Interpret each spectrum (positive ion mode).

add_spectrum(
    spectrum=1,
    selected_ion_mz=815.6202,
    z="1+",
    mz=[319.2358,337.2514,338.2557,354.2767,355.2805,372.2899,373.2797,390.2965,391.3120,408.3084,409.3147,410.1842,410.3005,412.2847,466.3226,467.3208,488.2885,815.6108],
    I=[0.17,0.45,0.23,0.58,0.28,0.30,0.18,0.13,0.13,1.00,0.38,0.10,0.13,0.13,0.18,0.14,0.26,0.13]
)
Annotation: Ion formula C48H83N2O8+; adduct and structure open. Retention 869 s.
Candidates for C24H41NO4 [2M+H]+, with the chance of each: CC(CCC(N)=O)C1CCC2C3C(O)CC4CC(O)CCC4(C)C3CC(O)C12C (0.30) | other (0.70)
Annotated peaks: 338.2557 C16H36NO6+ | 372.2899 C24H38NO2+ | 373.2797 C27H35N+• | 391.3120 C27H39N2+ | 410.1842 C20H28NO8+ | 412.2847 C26H38NO3+ | 466.3226 C29H42N2O3+• | 488.2885 C27H40N2O6+• | 815.6108 precursor

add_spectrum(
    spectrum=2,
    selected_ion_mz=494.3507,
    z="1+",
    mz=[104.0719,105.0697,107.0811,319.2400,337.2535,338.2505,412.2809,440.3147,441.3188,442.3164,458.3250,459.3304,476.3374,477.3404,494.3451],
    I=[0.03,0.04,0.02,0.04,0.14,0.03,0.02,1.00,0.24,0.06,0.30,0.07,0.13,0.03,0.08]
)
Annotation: C28H48NO6+; most likely C28H47NO6 as [M+H]+. No structure assigned. Class: Steroids and steroid derivatives. Retention 878 s.
Candidates for C28H47NO6 [M+H]+, with the chance of each: CCOC(=O)CNC(=O)CCC(C)C1CCC2C3C(O)CC4CC(O)CCC4(C)C3CC(O)C12C (0.21) | other (0.79)
Annotated peaks: 442.3164 C24H44NO6+ | 458.3250 C28H44NO4+ | 476.3374 C28H46NO5+ | 494.3451 precursor

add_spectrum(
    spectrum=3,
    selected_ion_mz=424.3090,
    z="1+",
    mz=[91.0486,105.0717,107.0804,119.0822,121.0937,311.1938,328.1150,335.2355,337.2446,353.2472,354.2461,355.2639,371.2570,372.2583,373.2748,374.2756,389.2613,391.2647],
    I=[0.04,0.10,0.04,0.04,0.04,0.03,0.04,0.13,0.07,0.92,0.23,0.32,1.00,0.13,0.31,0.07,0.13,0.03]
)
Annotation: Ion formula C24H42NO5+; adduct and structure open. Retention 879 s.
Annotated peaks: 335.2355 C24H31O+ | 353.2472 C24H33O2+ | 354.2461 C23H32NO2+ | 371.2570 C24H35O3+

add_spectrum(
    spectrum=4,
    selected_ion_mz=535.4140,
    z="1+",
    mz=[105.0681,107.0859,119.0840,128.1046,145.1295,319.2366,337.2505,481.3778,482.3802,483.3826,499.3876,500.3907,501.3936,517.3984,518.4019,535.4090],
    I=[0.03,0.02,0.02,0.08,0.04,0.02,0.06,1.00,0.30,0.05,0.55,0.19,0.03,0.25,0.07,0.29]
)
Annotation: C31H55N2O5+; most likely C31H54N2O5 as [M+H]+. No structure assigned. Class: Steroids and steroid derivatives. Retention 890 s.
Candidates for C31H54N2O5 [M+H]+, with the chance of each: N-acetyl-cadaverine-CA, CC(=O)NCCCCCNC(=O)CCC(C)C1CCC2C3C(O)CC4CC(O)CCC4(C)C3CC(O)C12C (in silico) (0.10) | CC(=O)NCCCCCNC(=O)CCC(C)C1CCC2C3C(O)C(O)C4CC(O)CCC4(C)C3CCC12C (in silico) (0.04) | other (0.86)
Annotated peaks: 337.2505 C19H33N2O3+ | 499.3876 C31H51N2O3+ | 517.3984 C31H53N2O4+ | 535.4090 precursor

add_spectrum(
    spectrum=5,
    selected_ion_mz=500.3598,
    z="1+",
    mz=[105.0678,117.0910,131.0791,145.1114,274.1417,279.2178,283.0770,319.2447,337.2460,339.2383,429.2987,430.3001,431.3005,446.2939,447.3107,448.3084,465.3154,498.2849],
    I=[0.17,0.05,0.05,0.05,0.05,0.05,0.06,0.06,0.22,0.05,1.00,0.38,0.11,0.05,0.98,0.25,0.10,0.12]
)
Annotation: Ion formula C27H50NO7+; adduct and structure open. Retention 922 s.
Annotated peaks: 117.0910 C6H13O2+ | 279.2178 C14H31O5+ | 339.2383 C16H35O7+ | 429.2987 C27H41O4+ | 447.3107 C27H43O5+ | 448.3084 C26H42NO5+

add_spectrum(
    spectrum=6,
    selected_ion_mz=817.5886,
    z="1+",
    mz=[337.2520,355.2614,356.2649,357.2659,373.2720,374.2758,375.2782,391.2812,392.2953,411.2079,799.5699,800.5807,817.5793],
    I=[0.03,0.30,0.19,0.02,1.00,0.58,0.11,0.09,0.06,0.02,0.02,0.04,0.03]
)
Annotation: C24H40O5, seen as [2M+H]+. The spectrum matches cholic acid, CC(CCC(=O)O)C1CCC2C3C(O)CC4CC(O)CCC4(C)C3CC(O)C12C (MSI level 2). Ambiguous: Muricholic acid (CC(CCC(=O)O)C1CCC2C3C(O)C(O)C4CC(O)CCC4(C)C3CCC12C) fits too. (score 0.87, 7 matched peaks). Retention 982 s.
Annotated peaks: 337.2520 C24H33O+ | 373.2720 C24H37O3+ | 817.5793 precursor

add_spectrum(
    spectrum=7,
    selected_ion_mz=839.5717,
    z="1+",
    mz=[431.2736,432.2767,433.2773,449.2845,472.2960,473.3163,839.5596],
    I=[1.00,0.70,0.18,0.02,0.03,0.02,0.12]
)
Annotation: Ion formula C48H80NaO10+; adduct and structure open. Class: Steroids and steroid derivatives. Retention 1003 s.
Candidates for C24H40O5 [2M+Na]+, with the chance of each: cholic acid, CC(CCC(=O)O)C1CCC2C3C(O)CC4CC(O)CCC4(C)C3CC(O)C12C (0.30) | Muricholic acid, CC(CCC(=O)O)C1CCC2C3C(O)C(O)C4CC(O)CCC4(C)C3CCC12C (0.07) | other (0.63)

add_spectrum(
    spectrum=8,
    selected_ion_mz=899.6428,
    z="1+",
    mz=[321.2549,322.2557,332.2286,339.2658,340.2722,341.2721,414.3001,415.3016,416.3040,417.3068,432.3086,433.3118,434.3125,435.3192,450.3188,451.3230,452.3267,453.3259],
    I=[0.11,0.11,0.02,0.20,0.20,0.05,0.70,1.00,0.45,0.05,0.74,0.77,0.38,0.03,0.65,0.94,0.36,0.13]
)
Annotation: Ion formula C52H87N2O10+; adduct and structure open. Class: Steroids and steroid derivatives. Retention 1010 s.
Candidates for C26H43NO5 [2M+H]+, with the chance of each: glycodeoxycholic acid, CC(CCC(=O)NCC(=O)O)C1CCC2C3CCC4CC(O)CCC4(C)C3CC(O)C12C (0.30) | Glycoursodeoxycholic acid, CC(CCC(=O)NCC(=O)O)C1CCC2C3C(O)CC4CC(O)CCC4(C)C3CCC12C (0.09) | Glycohyodeoxycholic acid, CC(CCC(=O)NCC(=O)O)C1CCC2C3CC(O)C4CC(O)CCC4(C)C3CCC12C (0.03) | other (0.58)
Annotated peaks: 321.2549 C19H33N2O2+ | 322.2557 C23H32N+ | 339.2658 C19H35N2O3+ | 414.3001 C26H40NO3+ | 415.3016 C30H39O+ | 433.3118 C30H41O2+ | 450.3188 C33H40N+ | 451.3230 C30H43O3+ | 453.3259 C32H41N2+

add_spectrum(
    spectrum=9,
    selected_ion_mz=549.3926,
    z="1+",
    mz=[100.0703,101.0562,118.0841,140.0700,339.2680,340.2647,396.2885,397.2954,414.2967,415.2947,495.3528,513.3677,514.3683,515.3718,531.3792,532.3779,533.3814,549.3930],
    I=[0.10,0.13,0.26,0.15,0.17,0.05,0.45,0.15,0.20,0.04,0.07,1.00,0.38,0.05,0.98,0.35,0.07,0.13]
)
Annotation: C31H53N2O6+; most likely C31H52N2O6 as [M+H]+. No structure assigned. Class: Steroids and steroid derivatives. Retention 1015 s.
Annotated peaks: 140.0700 C7H10NO2+ | 339.2680 C24H35O+ | 340.2647 C23H34NO+ | 396.2885 C23H40O5+• | 397.2954 C23H41O5+ | 415.2947 C25H39N2O3+ | 513.3677 C31H49N2O4+ | 531.3792 C31H51N2O5+ | 549.3930 precursor

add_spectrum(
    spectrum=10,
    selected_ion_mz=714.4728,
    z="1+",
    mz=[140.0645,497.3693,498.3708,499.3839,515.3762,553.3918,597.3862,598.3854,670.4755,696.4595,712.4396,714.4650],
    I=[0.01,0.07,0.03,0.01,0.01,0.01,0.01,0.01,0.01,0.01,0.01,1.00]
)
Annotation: The ion is best explained as C49H61FNO2+. Retention 1028 s.
Annotated peaks: 553.3918 C38H51NO2+• | 597.3862 C44H50F+ | 598.3854 C43H49FN+ | 670.4755 C48H61FN+ | 696.4595 C49H59FNO+ | 714.4650 precursor

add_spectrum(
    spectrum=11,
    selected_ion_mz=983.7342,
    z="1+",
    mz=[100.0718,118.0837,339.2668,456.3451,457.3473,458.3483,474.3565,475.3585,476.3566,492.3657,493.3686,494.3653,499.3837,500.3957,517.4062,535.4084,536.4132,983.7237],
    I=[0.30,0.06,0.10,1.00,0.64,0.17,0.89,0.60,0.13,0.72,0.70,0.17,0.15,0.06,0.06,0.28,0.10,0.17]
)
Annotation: Ion formula C58H99N2O10+; adduct and structure open. Class: Steroids and steroid derivatives. Retention 1056 s.
Annotated peaks: 457.3473 C33H45O+ | 475.3585 C33H47O2+ | 492.3657 C36H46N+ | 494.3653 C32H48NO3+ | 499.3837 C35H49NO+• | 500.3957 C28H54NO6+ | 517.4062 C36H53O2+ | 983.7237 precursor

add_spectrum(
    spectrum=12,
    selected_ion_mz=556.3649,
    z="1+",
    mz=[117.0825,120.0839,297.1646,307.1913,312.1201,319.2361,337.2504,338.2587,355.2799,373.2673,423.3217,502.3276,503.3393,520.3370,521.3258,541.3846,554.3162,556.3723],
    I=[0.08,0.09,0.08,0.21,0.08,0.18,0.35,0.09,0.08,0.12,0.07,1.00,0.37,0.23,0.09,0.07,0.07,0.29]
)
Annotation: Ion formula C33H50NO6+; adduct and structure open. Class: Steroids and steroid derivatives. Retention 1079 s.
Candidates for C33H49NO6 [M+H]+, with the chance of each: Phe-CA, CC(CCC(=O)NC(Cc1ccccc1)C(=O)O)C1CCC2C3C(O)CC4CC(O)CCC4(C)C3CC(O)C12C (0.14) | CCOC(=O)c1cccc(NC(=O)CCC(C)C2CCC3C4C(O)CC5CC(O)CCC5(C)C4CC(O)C23C)c1 (0.05) | other (0.81)
Annotated peaks: 297.1646 C23H21+ | 307.1913 C18H27O4+ | 502.3276 C30H46O6+• | 503.3393 C30H47O6+ | 521.3258 C33H45O5+

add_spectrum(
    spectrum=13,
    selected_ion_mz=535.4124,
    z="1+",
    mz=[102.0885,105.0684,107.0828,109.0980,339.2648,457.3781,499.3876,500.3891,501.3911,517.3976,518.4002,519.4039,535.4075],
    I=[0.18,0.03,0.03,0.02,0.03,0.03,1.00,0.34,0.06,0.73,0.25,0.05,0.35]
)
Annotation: C31H55N2O5+; most likely C31H54N2O5 as [M+H]+. No structure assigned. Class: Steroids and steroid derivatives. Retention 1081 s.
Candidates for C31H54N2O5 [M+H]+, with the chance of each: CC(=O)N(O)CCCCCNC(=O)CCC(C)C1CCC2C3C(O)CC4CC(O)CCC4(C)C3CCC12C (in silico) (0.06) | CC(=O)N(O)CCCCCNC(=O)CCC(C)C1CCC2C3CCC4CC(O)CCC4(C)C3CC(O)C12C (in silico) (0.05) | other (0.89)
Annotated peaks: 499.3876 C31H51N2O3+ | 517.3976 C31H53N2O4+ | 535.4075 precursor

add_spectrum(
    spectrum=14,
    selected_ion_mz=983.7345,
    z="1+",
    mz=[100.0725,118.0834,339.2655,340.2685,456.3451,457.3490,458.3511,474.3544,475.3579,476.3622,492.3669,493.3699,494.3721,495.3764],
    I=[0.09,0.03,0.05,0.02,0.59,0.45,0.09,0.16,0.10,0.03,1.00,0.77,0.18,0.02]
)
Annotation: Ion formula C58H99N2O10+; adduct and structure open. Class: Steroids and steroid derivatives. Retention 1087 s.
Annotated peaks: 339.2655 C19H35N2O3+ | 457.3490 C33H45O+ | 493.3699 C33H49O3+

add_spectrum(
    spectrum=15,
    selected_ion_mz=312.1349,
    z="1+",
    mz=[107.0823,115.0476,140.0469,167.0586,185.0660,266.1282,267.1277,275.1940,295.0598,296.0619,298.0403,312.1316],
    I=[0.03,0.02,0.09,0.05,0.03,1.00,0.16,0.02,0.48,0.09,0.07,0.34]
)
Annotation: C17H18N3O3+; most likely C17H17N3O3 as [M+H]+. No structure assigned. Retention 1105 s.
Candidates for C17H17N3O3 [M+H]+, with the chance of each: CC(C)C(NC(=O)c1cc2c(cn1)[nH]c1ccccc12)C(=O)O (0.46) | other (0.54)
Annotated peaks: 266.1282 C16H16N3O+ | 312.1316 precursor

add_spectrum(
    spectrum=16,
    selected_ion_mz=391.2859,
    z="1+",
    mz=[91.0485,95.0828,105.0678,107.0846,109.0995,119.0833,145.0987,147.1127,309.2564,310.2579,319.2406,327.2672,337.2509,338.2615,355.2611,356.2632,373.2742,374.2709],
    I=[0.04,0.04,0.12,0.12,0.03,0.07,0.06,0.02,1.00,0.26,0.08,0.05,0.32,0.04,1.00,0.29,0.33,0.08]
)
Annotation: [M+H]+ of 12-Ketolithocholic acid (C24H38O4); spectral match. CC(CCC(=O)O)C1CCC2C3CCC4CC(O)CCC4(C)C3CC(=O)C12C. (Lipids and lipid-like molecules / Steroids and steroid derivatives). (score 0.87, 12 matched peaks). Retention 1120 s.
Annotated peaks: 309.2564 C23H33+ | 319.2406 C24H31+ | 327.2672 C23H35O+ | 373.2742 C24H37O3+

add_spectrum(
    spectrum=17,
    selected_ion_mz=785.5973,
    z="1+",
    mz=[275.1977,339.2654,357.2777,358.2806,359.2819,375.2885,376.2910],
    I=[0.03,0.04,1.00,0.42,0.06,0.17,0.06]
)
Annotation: Tentative composition C48H81O8+. Retention 1192 s.
Annotated peaks: 357.2777 C24H37O2+ | 375.2885 C24H39O3+

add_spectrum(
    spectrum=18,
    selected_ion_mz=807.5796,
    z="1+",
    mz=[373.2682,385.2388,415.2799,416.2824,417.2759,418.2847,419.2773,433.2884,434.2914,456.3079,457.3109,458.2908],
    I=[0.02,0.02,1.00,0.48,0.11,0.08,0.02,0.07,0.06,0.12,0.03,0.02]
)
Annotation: Ion formula C48H80NaO8+; adduct and structure open. Class: Steroids and steroid derivatives. Retention 1196 s.
Candidates for C24H40O4 [2M+Na]+, with the chance of each: ChenoDeoxyCholic acid, CC(CCC(=O)O)C1CCC2C3C(O)CC4CC(O)CCC4(C)C3CCC12C (0.19) | Hyodeoxycholic acid, CC(CCC(=O)O)C1CCC2C3CC(O)C4CC(O)CCC4(C)C3CCC12C (0.08) | CC(CCC(=O)O)C1CCC2C3CCC4CC(O)CCC4(C)C3C(O)CC12C (0.06) | 1beta,3alpha-Dihydroxy-5beta-cholan-24-oic Acid, CC(CCC(=O)O)C1CCC2C3CCC4CC(O)CC(O)C4(C)C3CCC12C (0.04) | other (0.63)
Annotated peaks: 415.2799 C24H40NaO4+ | 417.2759 C27H38NaO2+

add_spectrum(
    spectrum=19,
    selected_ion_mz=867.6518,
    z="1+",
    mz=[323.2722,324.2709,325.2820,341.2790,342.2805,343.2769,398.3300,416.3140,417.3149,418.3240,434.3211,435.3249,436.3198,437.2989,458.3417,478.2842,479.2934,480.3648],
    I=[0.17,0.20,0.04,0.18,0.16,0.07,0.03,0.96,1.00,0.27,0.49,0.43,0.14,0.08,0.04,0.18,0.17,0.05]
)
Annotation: Ion formula C52H87N2O8+; adduct and structure open. Class: Steroids and steroid derivatives. Retention 1241 s.
Annotated peaks: 324.2709 C23H34N+ | 341.2790 C19H37N2O3+ | 342.2805 C23H36NO+ | 343.2769 C22H35N2O+ | 418.3240 C30H42O+• | 434.3211 C30H42O2+• | 479.2934 C29H39N2O4+

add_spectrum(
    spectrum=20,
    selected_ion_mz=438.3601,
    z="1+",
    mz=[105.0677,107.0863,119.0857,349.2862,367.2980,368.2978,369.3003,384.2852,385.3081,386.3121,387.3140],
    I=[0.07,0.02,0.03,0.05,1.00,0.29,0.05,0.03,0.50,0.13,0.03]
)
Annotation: Ion formula C26H48NO4+; adduct and structure open. Class: Steroids and steroid derivatives. Retention 1250 s.
Annotated peaks: 367.2980 C26H39O+ | 368.2978 C25H38NO+

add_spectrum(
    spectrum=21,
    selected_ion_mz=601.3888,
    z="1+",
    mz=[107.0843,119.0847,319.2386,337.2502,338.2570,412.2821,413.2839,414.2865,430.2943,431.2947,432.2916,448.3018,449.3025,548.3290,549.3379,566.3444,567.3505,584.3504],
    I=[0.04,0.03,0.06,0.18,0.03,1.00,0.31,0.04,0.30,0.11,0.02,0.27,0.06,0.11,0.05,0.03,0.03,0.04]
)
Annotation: C34H53N2O7+; most likely C34H49NO7 as [M+NH4]+. No structure assigned. Class: Steroids and steroid derivatives. Retention 1256 s.
Candidates for C34H49NO7 [M+NH4]+, with the chance of each: CC(CCC(=O)NCC(=O)O)C1CCC2C3C(O)CC4CC(OC(=O)Cc5ccccc5)CCC4(C)C3CC(O)C12C (in silico) (0.09) | CC(CCC(=O)NCC(=O)O)C1CCC2C3C(O)CC4CC(O)CCC4(C)C3CC(OC(=O)Cc3ccccc3)C12C (in silico) (0.05) | other (0.86)
Annotated peaks: 319.2386 C19H31N2O2+ | 337.2502 C19H33N2O3+ | 412.2821 C23H40O6+• | 430.2943 C26H40NO4+ | 448.3018 C30H40O3+• | 549.3379 C33H45N2O5+

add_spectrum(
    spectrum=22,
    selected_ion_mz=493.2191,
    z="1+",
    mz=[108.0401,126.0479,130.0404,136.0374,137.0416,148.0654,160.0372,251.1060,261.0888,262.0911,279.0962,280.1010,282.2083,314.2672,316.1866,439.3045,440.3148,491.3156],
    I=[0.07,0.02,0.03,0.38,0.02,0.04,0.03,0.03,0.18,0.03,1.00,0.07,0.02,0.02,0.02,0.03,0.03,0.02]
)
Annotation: C24H33N2O9+; most likely C24H32N2O9 as [M+H]+. No structure assigned. Retention 1274 s.
Annotated peaks: 261.0888 C13H13N2O4+

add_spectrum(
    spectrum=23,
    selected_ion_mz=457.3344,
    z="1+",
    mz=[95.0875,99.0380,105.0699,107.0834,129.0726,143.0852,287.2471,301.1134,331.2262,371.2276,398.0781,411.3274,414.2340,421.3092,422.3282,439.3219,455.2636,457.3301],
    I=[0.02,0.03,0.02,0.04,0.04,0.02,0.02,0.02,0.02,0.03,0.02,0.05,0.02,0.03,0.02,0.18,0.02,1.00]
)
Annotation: Ion formula C29H45O4+; adduct and structure open. Retention 1307 s.
Annotated peaks: 105.0699 C8H9+ | 143.0852 C11H11+ | 331.2262 C21H31O3+ | 411.3274 C28H43O2+ | 421.3092 C29H41O2+ | 439.3219 C29H43O3+ | 457.3301 precursor

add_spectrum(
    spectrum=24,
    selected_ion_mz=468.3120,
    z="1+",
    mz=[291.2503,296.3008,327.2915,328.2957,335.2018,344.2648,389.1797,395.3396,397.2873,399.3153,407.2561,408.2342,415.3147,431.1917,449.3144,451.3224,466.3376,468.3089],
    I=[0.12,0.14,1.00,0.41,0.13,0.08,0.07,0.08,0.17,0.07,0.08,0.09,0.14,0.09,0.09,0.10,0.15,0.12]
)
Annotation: [M+H]+ of LPE 17:0, C22H46NO7P (rule-based lipid annotation). Retention 1398 s.
Annotated peaks: 327.2915 C20H39O3+ | 407.2561 C20H40O6P+ | 468.3089 precursor

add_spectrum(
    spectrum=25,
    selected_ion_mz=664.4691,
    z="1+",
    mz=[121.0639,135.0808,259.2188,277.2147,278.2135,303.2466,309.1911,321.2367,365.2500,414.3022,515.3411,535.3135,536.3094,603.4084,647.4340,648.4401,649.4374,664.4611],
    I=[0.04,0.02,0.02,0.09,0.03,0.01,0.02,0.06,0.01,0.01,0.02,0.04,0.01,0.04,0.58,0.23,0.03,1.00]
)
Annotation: C34H66NO11+; most likely C34H62O11 as [M+NH4]+. No structure assigned. Retention 1441 s.
Candidates for C34H62O11 [M+NH4]+, with the chance of each: Oxtoxynol-10, CC(C)(C)CC(C)(C)c1ccc(OCCOCCOCCOCCOCCOCCOCCOCCOCCOCCO)cc1 (0.48) | CCCCCC(C)(C)c1ccc(OCCOCCOCCOCCOCCOCCOCCOCCOCCOCCO)cc1 (0.07) | CCCCCCCCc1ccc(OCCOCCOCCOCCOCCOCCOCCOCCOCCOCCO)cc1 (0.04) | CCCCCCCCc1ccccc1OCCOCCOCCOCCOCCOCCOCCOCCOCCOCCO (0.04) | other (0.37)
Annotated peaks: 121.0639 C8H9O+ | 278.2135 C17H28NO2+ | 535.3135 C26H47O11+ | 603.4084 C32H59O10+ | 647.4340 C34H63O11+ | 664.4611 precursor

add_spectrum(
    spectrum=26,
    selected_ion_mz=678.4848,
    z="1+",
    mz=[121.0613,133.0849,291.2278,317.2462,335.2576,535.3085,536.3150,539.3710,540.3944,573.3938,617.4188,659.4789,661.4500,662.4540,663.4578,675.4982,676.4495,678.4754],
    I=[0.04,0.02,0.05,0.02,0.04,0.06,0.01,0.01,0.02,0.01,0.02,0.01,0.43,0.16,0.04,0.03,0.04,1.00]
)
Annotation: Ion formula C35H68NO11+; adduct and structure open. Retention 1499 s.
Annotated peaks: 335.2576 C21H35O3+ | 661.4500 C35H65O11+ | 678.4754 precursor

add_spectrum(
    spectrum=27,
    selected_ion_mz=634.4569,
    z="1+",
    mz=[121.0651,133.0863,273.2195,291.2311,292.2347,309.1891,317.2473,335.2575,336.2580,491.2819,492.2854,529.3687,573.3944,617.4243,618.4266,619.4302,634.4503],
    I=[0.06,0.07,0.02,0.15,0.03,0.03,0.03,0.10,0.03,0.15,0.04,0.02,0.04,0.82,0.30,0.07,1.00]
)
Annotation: Ion formula C33H64NO10+; adduct and structure open. Retention 1533 s.
Annotated peaks: 121.0651 C8H9O+ | 133.0863 C6H13O3+ | 291.2311 C19H31O2+ | 335.2575 C21H35O3+ | 617.4243 C33H61O10+ | 634.4503 precursor

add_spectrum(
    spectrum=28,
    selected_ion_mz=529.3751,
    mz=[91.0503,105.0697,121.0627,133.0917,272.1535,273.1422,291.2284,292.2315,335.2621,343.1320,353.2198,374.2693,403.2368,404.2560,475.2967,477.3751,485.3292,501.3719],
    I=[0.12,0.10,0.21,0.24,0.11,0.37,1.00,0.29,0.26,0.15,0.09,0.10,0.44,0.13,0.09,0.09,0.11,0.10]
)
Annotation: Unknown. Retention 1551 s.

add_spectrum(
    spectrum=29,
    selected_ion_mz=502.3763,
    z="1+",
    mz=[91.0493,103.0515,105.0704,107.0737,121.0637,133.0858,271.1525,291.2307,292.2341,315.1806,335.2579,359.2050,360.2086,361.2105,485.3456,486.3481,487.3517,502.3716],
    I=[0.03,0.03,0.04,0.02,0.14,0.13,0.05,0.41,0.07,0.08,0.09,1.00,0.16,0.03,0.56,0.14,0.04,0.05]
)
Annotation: C27H52NO7+; most likely C27H48O7 as [M+NH4]+. No structure assigned. Retention 1553 s.
Candidates for C27H48O7 [M+NH4]+, with the chance of each: CCCCCCC(C)(C)c1ccc(OCCOCCOCCOCCOCCOCCO)cc1 (0.16) | CCCCCCCCCc1ccc(OCCOCCOCCOCCOCCOCCO)cc1 (0.04) | other (0.80)
Annotated peaks: 315.1806 C16H27O6+ | 359.2050 C18H31O7+ | 485.3456 C27H49O7+ | 502.3716 precursor

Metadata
Organism or sample type: Streptomyces
Acquired on: GCT
Sample metadata: material: bacterial culture isolated from marine sponge; setting: marine sponge-associated
Study: Streptomyces from around Sabang island
Tags: Marine Bacteria, Streptomyces
Accession: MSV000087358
